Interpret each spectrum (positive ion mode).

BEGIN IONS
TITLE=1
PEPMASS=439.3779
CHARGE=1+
57.0704 999 C4H9+
71.0858 522 C5H11+
81.0702 277 C6H9+
83.0858 210 C6H11+
85.1015 417 C6H13+
95.0858 607 C7H11+
109.1016 476 C8H13+
127.1122 286 C8H15O+
183.1751 343 C12H23O+
439.3796 517 C27H51O4+ (precursor)
END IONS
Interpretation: C27H51O4+; most likely C27H52O5 as [M+H-H2O]+. No structure assigned. Class: Glycerolipids. (p = 0.93). RT 16.6 min. CE 27.5.

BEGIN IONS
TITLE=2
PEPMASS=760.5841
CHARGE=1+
57.0340 29
57.0704 56 C4H9+
71.0858 82 C5H11+
85.1014 61 C6H13+
86.0968 28
91.9494 35
104.1074 21
184.0740 999 C5H15NO4P+
185.0767 13
619.6025 34
END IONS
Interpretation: Fragments are those of a phosphatidylcholine. Mass fits PC 34:1, C42H82NO8P, as [M+H]+. RT 16.7 min. CE 27.5.

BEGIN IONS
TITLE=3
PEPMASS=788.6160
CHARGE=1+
86.0970 35
91.9497 27
104.1071 11
125.0005 11
184.0740 999 C5H15NO4P+
185.0773 25
186.0796 11
END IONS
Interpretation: phosphatidylcholine; PC 36:1; C44H86NO8P; [M+H]+. RT 16.8 min. CE 27.5.

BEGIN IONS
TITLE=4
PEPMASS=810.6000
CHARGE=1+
57.0341 33
57.0706 77 C4H9+
71.0857 94 C5H11+
85.1015 105 C6H13+
86.0971 78 C5H12N+
91.9503 99
146.9823 157
184.0741 999 C5H15NO4P+
605.5585 39
627.5326 52
END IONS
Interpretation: C46H85NO8P+; most likely C46H84NO8P as [M+H]+. No structure assigned. Class: Glycerophospholipids. (p = 0.92). RT 16.8 min. CE 27.5.

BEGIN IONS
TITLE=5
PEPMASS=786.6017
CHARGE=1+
57.0704 16
71.0857 34
85.1013 23
86.0966 34
91.9523 31
184.0740 999 C5H15NO4P+
542.4916 11
645.6210 13
END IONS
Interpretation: Lipid: PC 36:2 (C44H84NO8P, [M+H]+). RT 16.9 min. CE 27.5.

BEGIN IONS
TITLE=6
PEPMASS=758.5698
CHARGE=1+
60.0811 13
86.0968 48 C5H12N+
91.9516 58
184.0739 999 C5H15NO4P+
202.1869 11
END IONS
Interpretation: Fragments are those of a phosphatidylcholine. Mass fits PC 34:2, C42H80NO8P, as [M+H]+. Only the total of carbons and double bonds is known. RT 16.9 min. CE 27.5.

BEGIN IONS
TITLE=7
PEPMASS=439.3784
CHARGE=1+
57.0704 999 C4H9+
71.0858 643 C5H11+
81.0705 317 C6H9+
83.0861 352 C6H11+
85.1014 550 C6H13+
91.9498 295
95.0860 920 C7H11+
109.1017 649 C8H13+
183.1748 733 C12H23O+
439.3808 536 C27H51O4+ (precursor)
END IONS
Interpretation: C27H51O4+; most likely C27H52O5 as [M+H-H2O]+. No structure assigned. Class: Glycerolipids. (p = 0.91). RT 17.0 min. CE 27.5.

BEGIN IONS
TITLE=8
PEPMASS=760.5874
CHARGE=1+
86.0967 28
91.9502 30
125.0000 11
184.0740 999 C5H15NO4P+
185.0778 15
END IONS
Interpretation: Fragments are those of a phosphatidylcholine. Mass fits PC 34:1, C42H82NO8P, as [M+H]+. RT 17.1 min. CE 27.5.

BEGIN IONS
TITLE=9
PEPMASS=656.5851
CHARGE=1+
57.0704 176 C4H9+
71.0858 235 C5H11+
85.1018 158 C6H13+
91.9537 555
95.0860 168 C7H11+
109.1016 168 C8H13+
183.1754 348 C12H23O+
392.1728 152
439.3813 999 C27H51O4+
532.1972 164
END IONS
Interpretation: Level 3: TG 36:0 | C39H74O6 | [M+NH4]+. RT 17.2 min. CE 27.5.

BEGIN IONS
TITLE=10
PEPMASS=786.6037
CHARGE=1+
86.0967 30
91.9520 39
184.0740 999 C5H15NO4P+
184.0978 14
581.9841 11
END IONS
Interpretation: Lipid: PC 36:2 (C44H84NO8P, [M+H]+). Only the total of carbons and double bonds is known. RT 17.3 min. CE 27.5.

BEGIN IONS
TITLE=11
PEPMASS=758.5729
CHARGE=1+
60.9551 14
86.0969 42 C5H12N+
91.9481 39
91.9541 40
103.0614 18
127.1283 16
174.8735 18
184.0739 999 C5H15NO4P+
210.8697 17
427.8983 21
END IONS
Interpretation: PC 34:2, C42H80NO8P, [M+H]+; phosphatidylcholine by its class-specific fragments. RT 17.3 min. CE 27.5.

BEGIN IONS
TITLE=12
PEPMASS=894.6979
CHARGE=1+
86.0967 58 C5H12N+
91.9493 52
91.9546 43
158.0616 25
184.0739 999 C5H15NO4P+
214.8666 22
243.0503 24
250.8591 23
472.4494 29
484.5822 21
END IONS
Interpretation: phosphatidylcholine; PC 44:4; C52H96NO8P; [M+H]+. RT 17.3 min. CE 27.5.

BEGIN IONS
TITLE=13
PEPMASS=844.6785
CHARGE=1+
86.0965 52 C5H12N+
91.9475 102
91.9537 186
176.9597 53 C4H2O6P+
184.0738 999 C5H15NO4P+
244.7947 52
525.8702 57
540.1270 63
560.3715 56 C29H55NO7P+
592.4614 53
END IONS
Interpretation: Lipid: PC 40:1 (C48H94NO8P, [M+H]+). RT 17.4 min. CE 27.5.

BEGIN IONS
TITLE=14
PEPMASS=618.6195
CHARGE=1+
60.0447 11
82.0654 12
91.9505 17
250.2537 102 C17H32N+
252.2695 111 C17H34N+
264.2695 999 C18H34N+
268.2649 14
282.2800 169 C18H36NO+
354.3741 17
600.6050 11
END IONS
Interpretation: ceramide; Cer 18:1;O2/23:0; C41H81NO3; [M+H-H2O]+. Double-bond positions are not determined. RT 17.5 min. CE 27.5.

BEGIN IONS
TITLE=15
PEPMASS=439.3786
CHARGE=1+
57.0704 999 C4H9+
67.0546 268 C5H7+
71.0859 759 C5H11+
81.0702 388 C6H9+
83.0858 460 C6H11+
85.1015 539 C6H13+
95.0859 974 C7H11+
109.1015 765 C8H13+
183.1756 648 C12H23O+
439.3791 770 C27H51O4+ (precursor)
END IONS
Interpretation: C27H51O4+; most likely C27H52O5 as [M+H-H2O]+. No structure assigned. Class: Glycerolipids. (p = 0.93). RT 17.5 min. CE 27.5.

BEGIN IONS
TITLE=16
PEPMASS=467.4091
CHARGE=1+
57.0704 999 C4H9+
71.0858 850 C5H11+
81.0701 414 C6H9+
83.0857 307 C6H11+
85.1014 611 C6H13+
95.0858 933 C7H11+
109.1015 642 C8H13+
123.1172 231 C9H15+
183.1749 341 C12H23O+
467.4108 657 C29H55O4+ (precursor)
END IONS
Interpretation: Best ion formula, uncertain: C29H55O4+. RT 17.5 min. CE 27.5.

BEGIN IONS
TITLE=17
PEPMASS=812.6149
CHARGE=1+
57.0705 76 C4H9+
71.0860 108 C5H11+
85.1017 57 C6H13+
91.9524 131
184.0739 999 C5H15NO4P+
185.0768 42
421.3745 39
594.0459 36
671.6274 48
733.9675 35
END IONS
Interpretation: Level 3: PC 38:3 | C46H86NO8P | [M+H]+. RT 17.6 min. CE 27.5.

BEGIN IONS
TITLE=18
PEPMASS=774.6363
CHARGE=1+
74.0776 76
88.0850 72
91.9486 161
104.1074 628 C5H14NO+
107.9675 167
184.0739 999 C5H15NO4P+
245.0356 76
689.5704 356 C43H78O4P+ (loss of CH11NO3)
751.8088 82
774.6334 94 C44H89NO7P+ (precursor)
END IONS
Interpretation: ether phosphatidylcholine; PC O-36:1; C44H88NO7P; [M+H]+. RT 17.6 min. CE 27.5.

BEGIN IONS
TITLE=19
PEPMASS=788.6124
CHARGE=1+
57.0339 22
57.0704 64 C4H9+
71.0858 55 C5H11+
85.1014 46 C6H13+
86.0966 31
91.9497 46
91.9554 22
184.0740 999 C5H15NO4P+
185.0779 21
647.6292 25
END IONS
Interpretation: Fragments are those of a phosphatidylcholine. Mass fits PC 36:1, C44H86NO8P, as [M+H]+. RT 17.7 min. CE 27.5.

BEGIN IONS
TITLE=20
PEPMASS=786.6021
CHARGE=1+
71.0859 22
81.0702 17
83.0859 24
86.0967 38
91.9483 24
91.9543 27
95.0859 19
184.0741 999 C5H15NO4P+
339.2902 110 C21H39O3+
395.3522 35
END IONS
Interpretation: phosphatidylcholine; PC 36:2; C44H84NO8P; [M+H]+. RT 17.7 min. CE 27.5.

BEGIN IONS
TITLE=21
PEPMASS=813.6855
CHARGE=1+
80.8881 23
86.0964 23
91.9501 79
104.1075 23
121.0929 23
172.8808 25
184.0740 999 C5H15NO4P+
246.8050 22
330.2044 24
369.3865 23
END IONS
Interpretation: sphingomyelin; SM 42:2;O2; C47H93N2O6P; [M+H]+. RT 17.8 min. CE 27.5.

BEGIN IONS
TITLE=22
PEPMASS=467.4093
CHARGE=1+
57.0704 999 C4H9+
71.0858 591 C5H11+
81.0702 365 C6H9+
83.0856 232 C6H11+
85.1014 454 C6H13+
95.0858 654 C7H11+
109.1016 479 C8H13+
123.1172 225 C9H15+
183.1754 179 C12H23O+
467.4112 556 C29H55O4+ (precursor)
END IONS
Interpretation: Best ion formula, uncertain: C29H55O4+. RT 17.9 min. CE 27.5.

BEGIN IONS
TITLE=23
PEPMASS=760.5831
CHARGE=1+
86.0969 38
91.9485 46
91.9547 55
104.1070 17
122.9391 16
184.0739 999 C5H15NO4P+
185.0778 28
194.8311 17
445.0191 16
592.4585 16
END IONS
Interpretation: PC 34:1, C42H82NO8P, [M+H]+; phosphatidylcholine by its class-specific fragments. RT 17.9 min. CE 27.5.

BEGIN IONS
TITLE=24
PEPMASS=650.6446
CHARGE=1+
91.9523 262
169.8949 35
252.2693 86 C17H34N+
264.2697 999 C18H34N+
282.2809 118 C18H36NO+
END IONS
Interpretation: Lipid: Cer 18:1;O2/24:0 (C42H83NO3, [M+H]+). RT 18.0 min. CE 27.5.

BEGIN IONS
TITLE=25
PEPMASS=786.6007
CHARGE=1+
86.0967 32
91.0116 14
91.9515 52
125.0000 15
184.0739 999 C5H15NO4P+
321.8146 15
439.3796 37
450.3218 20
537.5080 16
686.5615 15
END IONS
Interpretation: phosphatidylcholine; PC 36:2; C44H84NO8P; [M+H]+. RT 18.0 min. CE 27.5.

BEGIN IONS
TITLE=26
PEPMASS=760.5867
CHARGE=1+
62.0522 16
72.0539 14
86.0968 33
91.9533 40
110.1198 15
150.0480 15
184.0739 999 C5H15NO4P+
330.3205 16
351.6847 15
687.0417 22
END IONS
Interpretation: Lipid: PC 34:1 (C42H82NO8P, [M+H]+). RT 18.3 min. CE 27.5.

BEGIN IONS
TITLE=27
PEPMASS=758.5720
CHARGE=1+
56.9978 22
86.0966 53 C5H12N+
91.9523 112
95.0288 22
184.0740 999 C5H15NO4P+
342.8519 22
350.8920 27
433.4507 24
525.4245 27
537.4426 25
END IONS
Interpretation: Fragments are those of a phosphatidylcholine. Mass fits PC 34:2, C42H80NO8P, as [M+H]+. RT 18.4 min. CE 27.5.

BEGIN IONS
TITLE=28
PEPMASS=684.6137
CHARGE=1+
57.0703 296 C4H9+
71.0858 188 C5H11+
83.0856 138 C6H11+
85.1014 152 C6H13+
91.9536 585
95.0858 433 C7H11+
109.1015 214 C8H13+
183.1755 289 C12H23O+
439.3794 583 C27H51O4+
467.4106 999 C29H55O4+
END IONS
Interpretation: [M+NH4]+ of TG 38:0, C41H78O6 (rule-based lipid annotation). Only the total of carbons and double bonds is known. RT 18.4 min. CE 27.5.

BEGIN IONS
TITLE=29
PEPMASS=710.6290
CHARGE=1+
72.9871 234
83.0856 309 C6H11+
91.9513 999
95.0861 372 C7H11+
103.0578 208
183.1747 419 C12H23O+
295.1157 266
439.3828 605 C27H51O4+
467.4098 464 C29H55O4+
493.4247 668 C31H57O4+
END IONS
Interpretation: Level 3: TG 40:1 | C43H80O6 | [M+NH4]+. RT 18.4 min. CE 27.5.

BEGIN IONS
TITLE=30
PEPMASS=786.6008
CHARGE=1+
61.0013 13
86.0967 37
91.9489 24
91.9549 25
104.1077 15
123.1377 13
125.0003 18
184.0739 999 C5H15NO4P+
193.9364 17
408.3605 19
END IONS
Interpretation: Lipid: PC 36:2 (C44H84NO8P, [M+H]+). Sum composition; the individual chains are not resolved. RT 18.4 min. CE 27.5.

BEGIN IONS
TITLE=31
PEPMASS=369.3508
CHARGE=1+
91.9511 207
95.0859 168 C7H11+
109.1016 162 C8H13+
135.1172 188 C10H15+
147.1171 315 C11H15+
149.1331 135 C11H17+
161.1328 182 C12H17+
175.1487 139 C13H19+
215.1804 166 C16H23+
369.3522 999 C27H45+ (precursor)
END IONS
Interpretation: Ion formula C27H45+; adduct and structure open. Class: Steroids and steroid derivatives. May be an in-source fragment. (p = 1.00). RT 18.4 min. CE 27.5.

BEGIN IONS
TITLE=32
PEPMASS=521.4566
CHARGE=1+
57.0704 673 C4H9+
69.0702 399 C5H9+
71.0858 453 C5H11+
81.0702 564 C6H9+
83.0858 579 C6H11+
95.0859 999 C7H11+
97.1016 410 C7H13+
109.1016 742 C8H13+
183.1750 399 C12H23O+
521.4581 702 C33H61O4+ (precursor)
END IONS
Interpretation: C33H61O4+; most likely C33H62O5 as [M+H-H2O]+. No structure assigned. Class: Glycerolipids. (p = 0.97). RT 18.6 min. CE 27.5.

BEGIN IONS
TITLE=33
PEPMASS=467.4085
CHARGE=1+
57.0704 999 C4H9+
71.0858 843 C5H11+
81.0702 420 C6H9+
83.0858 278 C6H11+
85.1014 576 C6H13+
95.0859 908 C7H11+
109.1016 637 C8H13+
123.1171 256 C9H15+
183.1750 359 C12H23O+
467.4114 557 C29H55O4+ (precursor)
END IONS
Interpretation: Best ion formula, uncertain: C29H55O4+. RT 18.6 min. CE 27.5.

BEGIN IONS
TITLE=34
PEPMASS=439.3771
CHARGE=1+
57.0704 970 C4H9+
67.0546 192 C5H7+
71.0858 651 C5H11+
81.0702 317 C6H9+
83.0858 359 C6H11+
85.1014 613 C6H13+
95.0859 999 C7H11+
109.1016 711 C8H13+
183.1750 688 C12H23O+
439.3794 591 C27H51O4+ (precursor)
END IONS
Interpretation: C27H51O4+; most likely C27H52O5 as [M+H-H2O]+. No structure assigned. Class: Glycerolipids. (p = 0.93). RT 18.6 min. CE 27.5.

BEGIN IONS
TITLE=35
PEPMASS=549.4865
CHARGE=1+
57.0704 616 C4H9+
69.0701 515 C5H9+
71.0858 614 C5H11+
81.0702 659 C6H9+
83.0858 504 C6H11+
85.1015 467 C6H13+
95.0859 999 C7H11+
97.1017 426 C7H13+
109.1017 547 C8H13+
549.4886 757 C35H65O4+ (precursor)
END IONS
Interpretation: C35H65O4+; most likely C35H66O5 as [M+H-H2O]+. No structure assigned. Class: Glycerolipids. (p = 0.96). RT 18.7 min. CE 27.5.

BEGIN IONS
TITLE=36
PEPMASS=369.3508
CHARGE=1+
81.0702 121 C6H9+
91.9524 208
95.0858 243 C7H11+
109.1020 156 C8H13+
135.1171 232 C10H15+
147.1171 312 C11H15+
149.1326 137 C11H17+
161.1330 219 C12H17+
175.1487 145 C13H19+
369.3516 999 C27H45+ (precursor)
END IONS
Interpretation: Ion formula C27H45+; adduct and structure open. Class: Steroids and steroid derivatives. May be an in-source fragment. (p = 1.00). RT 18.8 min. CE 27.5.

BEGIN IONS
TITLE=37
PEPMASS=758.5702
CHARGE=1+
91.9506 120
184.0739 999 C5H15NO4P+
394.8302 34
632.4196 36
717.6010 71
END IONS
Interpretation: phosphatidylcholine; PC 34:2; C42H80NO8P; [M+H]+. RT 18.9 min. CE 27.5.

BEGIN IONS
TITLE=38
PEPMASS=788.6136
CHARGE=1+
69.9280 18
86.0967 34
91.9539 59
184.0741 999 C5H15NO4P+
185.0774 39
698.4353 25
759.9915 25
END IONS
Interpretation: [M+H]+ of PC 36:1, C44H86NO8P (rule-based lipid annotation). RT 18.9 min. CE 27.5.

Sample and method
Species: Mus musculus
Mass spectrometer: Thermo Q Exactive Orbitrap
This injection: material: blood plasma; treatment: dimethyl fumarate; medium: linoleic acid-enriched diet; diet: LA; sample source: Plasma; chromatography: Reversed phase; Thermo Acclaim C30 (150 x 2.1mm,3um)
Title: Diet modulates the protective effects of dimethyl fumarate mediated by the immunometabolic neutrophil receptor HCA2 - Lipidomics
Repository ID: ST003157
